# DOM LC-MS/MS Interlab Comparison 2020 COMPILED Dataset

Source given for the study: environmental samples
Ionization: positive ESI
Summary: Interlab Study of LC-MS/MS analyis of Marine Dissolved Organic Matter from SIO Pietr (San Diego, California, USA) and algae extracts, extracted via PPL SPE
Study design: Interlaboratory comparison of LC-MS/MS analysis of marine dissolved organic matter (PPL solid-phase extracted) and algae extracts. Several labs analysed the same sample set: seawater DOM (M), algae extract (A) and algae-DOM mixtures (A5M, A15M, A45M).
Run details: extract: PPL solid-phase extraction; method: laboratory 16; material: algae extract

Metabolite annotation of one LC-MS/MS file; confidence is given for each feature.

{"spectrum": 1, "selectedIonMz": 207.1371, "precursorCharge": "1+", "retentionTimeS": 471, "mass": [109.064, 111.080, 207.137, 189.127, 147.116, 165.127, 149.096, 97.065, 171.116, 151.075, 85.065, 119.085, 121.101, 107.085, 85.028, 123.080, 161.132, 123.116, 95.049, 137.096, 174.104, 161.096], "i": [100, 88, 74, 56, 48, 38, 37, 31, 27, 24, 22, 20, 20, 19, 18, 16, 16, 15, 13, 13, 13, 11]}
The ion is C13H19O2+.
Annotated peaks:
- 85.028: C4H5O2+
- 85.065: C5H9O+
- 95.049: C6H7O+
- 97.065: C6H9O+
- 107.085: C8H11+
- 109.064: C7H9O+ (C6H10O lost)
- 111.080: C7H11O+ (C6H8O lost)
- 119.085: C9H11+ (C4H8O2 lost)
- 121.101: C9H13+ (C4H6O2 lost)
- 123.080: C8H11O+ (C5H8O lost)
- 123.116: C9H15+ (C4H4O2 lost)
- 137.096: C9H13O+ (C4H6O lost)
- 147.116: C11H15+ (C2H4O2 lost)
- 149.096: C10H13O+ (C3H6O lost)
- 151.075: C9H11O2+ (C4H8 lost)
- 161.096: C11H13O+ (C2H6O lost)
- 161.132: C12H17+ (CH2O2 lost)
- 165.127: C11H17O+ (C2H2O lost)
- 171.116: C13H15+ (2 H2O lost)
- 174.104: C12H14O+•
- 189.127: C13H17O+ (H2O lost)
- 207.137: C13H19O2+ (precursor)

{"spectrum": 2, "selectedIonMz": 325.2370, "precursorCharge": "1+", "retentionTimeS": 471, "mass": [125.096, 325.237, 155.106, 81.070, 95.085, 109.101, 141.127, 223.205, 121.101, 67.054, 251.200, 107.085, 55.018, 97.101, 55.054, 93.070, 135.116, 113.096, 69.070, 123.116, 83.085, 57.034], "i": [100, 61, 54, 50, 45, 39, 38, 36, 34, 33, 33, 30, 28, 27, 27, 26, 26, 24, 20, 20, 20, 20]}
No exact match. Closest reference: MG 16:1 ([M+H-H2O]+ 311.2581), shifted by +13.9793 (+O -H2). That gives C19H33O4+. The scaffold is a hypothesis.
Annotated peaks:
- 55.054: C4H7+
- 57.034: C3H5O+
- 67.054: C5H7+
- 69.070: C5H9+
- 81.070: C6H9+
- 83.085: C6H11+
- 93.070: C7H9+
- 95.085: C7H11+
- 97.101: C7H13+
- 107.085: C8H11+
- 109.101: C8H13+
- 113.096: C7H13O+
- 121.101: C9H13+
- 123.116: C9H15+
- 125.096: C8H13O+
- 135.116: C10H15+
- 141.127: C9H17O+
- 155.106: C9H15O2+
- 251.200: C16H27O2+ (C3H6O2 lost)
- 325.237: C19H33O4+ (precursor)

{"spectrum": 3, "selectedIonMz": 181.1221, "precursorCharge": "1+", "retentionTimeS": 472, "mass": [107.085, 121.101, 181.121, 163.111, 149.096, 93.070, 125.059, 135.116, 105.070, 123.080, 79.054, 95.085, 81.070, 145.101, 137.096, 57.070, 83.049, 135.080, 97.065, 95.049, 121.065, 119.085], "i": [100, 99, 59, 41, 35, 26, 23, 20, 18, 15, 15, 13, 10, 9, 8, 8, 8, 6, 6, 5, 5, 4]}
The ion is C11H17O2+.
Annotated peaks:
- 57.070: C4H9+
- 79.054: C6H7+
- 81.070: C6H9+
- 83.049: C5H7O+ (C6H10O lost)
- 93.070: C7H9+ (C4H8O2 lost)
- 95.049: C6H7O+ (C5H10O lost)
- 95.085: C7H11+ (C4H6O2 lost)
- 97.065: C6H9O+ (C5H8O lost)
- 105.070: C8H9+ (C3H8O2 lost)
- 107.085: C8H11+ (C3H6O2 lost)
- 119.085: C9H11+ (C2H6O2 lost)
- 121.065: C8H9O+ (C3H8O lost)
- 121.101: C9H13+ (C2H4O2 lost)
- 123.080: C8H11O+ (C3H6O lost)
- 125.059: C7H9O2+ (C4H8 lost)
- 135.080: C9H11O+ (C2H6O lost)
- 135.116: C10H15+ (CH2O2 lost)
- 137.096: C9H13O+ (C2H4O lost)
- 145.101: C11H13+ (2 H2O lost)
- 149.096: C10H13O+ (CH4O lost)
- 163.111: C11H15O+ (H2O lost)
- 181.121: C11H17O2+ (precursor)

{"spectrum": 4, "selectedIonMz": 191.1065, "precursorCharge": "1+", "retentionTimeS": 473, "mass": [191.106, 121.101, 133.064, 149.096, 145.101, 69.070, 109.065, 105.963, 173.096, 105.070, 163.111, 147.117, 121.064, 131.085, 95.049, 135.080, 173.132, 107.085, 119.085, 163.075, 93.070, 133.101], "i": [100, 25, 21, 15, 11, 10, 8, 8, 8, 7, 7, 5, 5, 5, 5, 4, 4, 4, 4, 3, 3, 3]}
The ion is C12H15O2+.
Annotated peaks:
- 69.070: C5H9+
- 93.070: C7H9+ (C5H6O2 lost)
- 95.049: C6H7O+ (C6H8O lost)
- 105.070: C8H9+ (C4H6O2 lost)
- 107.085: C8H11+ (C4H4O2 lost)
- 109.065: C7H9O+ (C5H6O lost)
- 119.085: C9H11+ (C3H4O2 lost)
- 121.064: C8H9O+ (C4H6O lost)
- 121.101: C9H13+ (C3H2O2 lost)
- 131.085: C10H11+ (C2H4O2 lost)
- 133.064: C9H9O+ (C3H6O lost)
- 133.101: C10H13+ (C2H2O2 lost)
- 135.080: C9H11O+ (C3H4O lost)
- 145.101: C11H13+ (CH2O2 lost)
- 147.117: C11H15+ (CO2 lost)
- 149.096: C10H13O+ (C2H2O lost)
- 163.075: C10H11O2+ (C2H4 lost)
- 163.111: C11H15O+ (CO lost)
- 173.096: C12H13O+ (H2O lost)
- 191.106: C12H15O2+ (precursor)

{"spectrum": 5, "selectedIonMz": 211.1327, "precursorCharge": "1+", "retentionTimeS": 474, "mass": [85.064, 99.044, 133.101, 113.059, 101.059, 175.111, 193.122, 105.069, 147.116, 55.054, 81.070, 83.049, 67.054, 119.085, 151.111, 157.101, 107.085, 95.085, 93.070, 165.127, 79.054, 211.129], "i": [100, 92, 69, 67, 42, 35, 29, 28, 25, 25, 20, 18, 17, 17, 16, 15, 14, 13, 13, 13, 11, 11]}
The ion is C12H19O3+.
Annotated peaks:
- 55.054: C4H7+
- 67.054: C5H7+
- 79.054: C6H7+
- 81.070: C6H9+
- 83.049: C5H7O+
- 85.064: C5H9O+
- 93.070: C7H9+
- 95.085: C7H11+
- 99.044: C5H7O2+
- 101.059: C5H9O2+
- 105.069: C8H9+
- 107.085: C8H11+
- 113.059: C6H9O2+ (C6H10O lost)
- 119.085: C9H11+ (C3H8O3 lost)
- 133.101: C10H13+ (C2H6O3 lost)
- 147.116: C11H15+ (CH2O2 + H2O lost)
- 151.111: C10H15O+ (C2H4O2 lost)
- 157.101: C12H13+ (3 H2O lost)
- 165.127: C11H17O+ (CH2O2 lost)
- 175.111: C12H15O+ (2 H2O lost)
- 193.122: C12H17O2+ (H2O lost)

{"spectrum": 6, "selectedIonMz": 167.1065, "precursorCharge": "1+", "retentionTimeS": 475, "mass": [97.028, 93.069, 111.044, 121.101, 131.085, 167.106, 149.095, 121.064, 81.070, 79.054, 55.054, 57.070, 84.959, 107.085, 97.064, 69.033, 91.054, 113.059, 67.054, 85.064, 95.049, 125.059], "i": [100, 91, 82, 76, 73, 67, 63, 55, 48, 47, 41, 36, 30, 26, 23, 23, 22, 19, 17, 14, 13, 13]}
The ion is C10H15O2+.
Annotated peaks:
- 55.054: C4H7+
- 57.070: C4H9+
- 67.054: C5H7+
- 69.033: C4H5O+ (C6H10O lost)
- 79.054: C6H7+ (C4H8O2 lost)
- 81.070: C6H9+ (C4H6O2 lost)
- 85.064: C5H9O+ (C5H6O lost)
- 91.054: C7H7+ (C3H8O2 lost)
- 93.069: C7H9+ (C3H6O2 lost)
- 95.049: C6H7O+ (C4H8O lost)
- 97.028: C5H5O2+ (C5H10 lost)
- 97.064: C6H9O+ (C4H6O lost)
- 107.085: C8H11+ (C2H4O2 lost)
- 111.044: C6H7O2+ (C4H8 lost)
- 113.059: C6H9O2+ (C4H6 lost)
- 121.064: C8H9O+ (C2H6O lost)
- 121.101: C9H13+ (CH2O2 lost)
- 125.059: C7H9O2+ (C3H6 lost)
- 131.085: C10H11+ (2 H2O lost)
- 149.095: C10H13O+ (H2O lost)
- 167.106: C10H15O2+ (precursor)

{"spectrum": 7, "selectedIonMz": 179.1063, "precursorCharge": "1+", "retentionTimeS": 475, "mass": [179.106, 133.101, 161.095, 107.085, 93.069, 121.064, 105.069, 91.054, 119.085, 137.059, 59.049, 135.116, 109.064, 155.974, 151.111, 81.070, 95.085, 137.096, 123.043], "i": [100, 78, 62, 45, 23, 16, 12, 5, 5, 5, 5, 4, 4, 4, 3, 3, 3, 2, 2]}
The ion is C11H15O2+.
Annotated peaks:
- 59.049: C3H7O+
- 91.054: C7H7+ (C4H8O2 lost)
- 93.069: C7H9+ (C4H6O2 lost)
- 105.069: C8H9+ (C3H6O2 lost)
- 107.085: C8H11+ (C3H4O2 lost)
- 109.064: C7H9O+ (C4H6O lost)
- 119.085: C9H11+ (C2H4O2 lost)
- 121.064: C8H9O+ (C3H6O lost)
- 133.101: C10H13+ (CH2O2 lost)
- 135.116: C10H15+ (CO2 lost)
- 137.059: C8H9O2+ (C3H6 lost)
- 161.095: C11H13O+ (H2O lost)
- 179.106: C11H15O2+ (precursor)

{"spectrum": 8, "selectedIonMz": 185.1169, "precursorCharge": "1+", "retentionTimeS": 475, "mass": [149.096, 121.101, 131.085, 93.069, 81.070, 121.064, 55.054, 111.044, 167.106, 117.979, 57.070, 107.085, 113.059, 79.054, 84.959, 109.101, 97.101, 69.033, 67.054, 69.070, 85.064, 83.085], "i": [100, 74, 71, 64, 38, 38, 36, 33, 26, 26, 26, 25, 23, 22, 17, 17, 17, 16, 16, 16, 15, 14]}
Likely formula C10H16O3 ([M+H]+, ion C10H17O3+).
Annotated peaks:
- 55.054: C4H7+
- 57.070: C4H9+
- 67.054: C5H7+
- 69.033: C4H5O+
- 69.070: C5H9+
- 79.054: C6H7+
- 81.070: C6H9+
- 83.085: C6H11+
- 85.064: C5H9O+
- 93.069: C7H9+ (C3H8O3 lost)
- 97.101: C7H13+ (C3H4O3 lost)
- 107.085: C8H11+ (C2H6O3 lost)
- 109.101: C8H13+ (C2H4O3 lost)
- 111.044: C6H7O2+ (C4H10O lost)
- 113.059: C6H9O2+ (C4H8O lost)
- 121.064: C8H9O+ (C2H8O2 lost)
- 121.101: C9H13+ (CH2O2 + H2O lost)
- 131.085: C10H11+ (3 H2O lost)
- 149.096: C10H13O+ (2 H2O lost)
- 167.106: C10H15O2+ (H2O lost)
